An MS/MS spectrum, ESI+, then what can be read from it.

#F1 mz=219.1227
MAIN PEAKS (10-100%)	69.0344 [C4H5O+] / 71.0500 [C4H7O+] / 79.0551 [C6H7+] / 81.0707 [C6H9+] / 83.0500 [C5H7O+] / 85.0656 [C5H9O+] / 91.0550 [C7H7+] / 95.0862 [C7H11+] / 105.0705 [C8H9+] / 109.0654 [C7H9O+] / 109.1017 [C8H13+] / 115.0760 [C6H11O2+] / 119.0861 [C9H11+] / 123.0809 [C8H11O+ (C2H8O4 lost)] / 127.0759 [C7H11O2+ (C3H8O3 lost)] / 133.0653 [C9H9O+ (CH10O4 lost)] / 137.0965 [C9H13O+ (CH6O4 lost)] / 141.0913 [C8H13O2+ (C2H6O3 lost)] / 147.0809 [C10H11O+ (H8O4 lost)] / 151.0758 [C9H11O2+ (CH8O3 lost)] / 155.1071 [C9H15O2+ (CH2O2 + H2O lost)] / 156.1104 / 159.1173 / 165.0914 [C10H13O2+ (3 H2O lost)] / 169.0865 [C9H13O3+ (CH6O2 lost)] / 173.0717 / 173.1177 [C9H17O3+ (CH2O2 lost)] / 173.1342 / 173.1491 / 174.1212 / 174.1569 / 183.1022 [C10H15O3+ (2 H2O lost)] / 187.1467 / 201.1127 [C10H17O4+ (H2O lost)]
OTHER PEAKS (0-10%)	67.0552 [C5H7+] / 93.0706 [C7H9+]
Call: Ion C10H19O5+, likely [M+H]+ of C10H18O5; structure open. Eluted at 9.7 min.

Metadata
Organism or sample type: Mus musculus
Mass spectrometer: Q-Exactive
Study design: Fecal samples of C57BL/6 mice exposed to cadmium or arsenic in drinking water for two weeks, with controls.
Material: feces
Method: nanoLC Q-Exactive positive DDA
Strain: C57BL/6
Medium: drinking water
Time: 2 weeks exposure
Data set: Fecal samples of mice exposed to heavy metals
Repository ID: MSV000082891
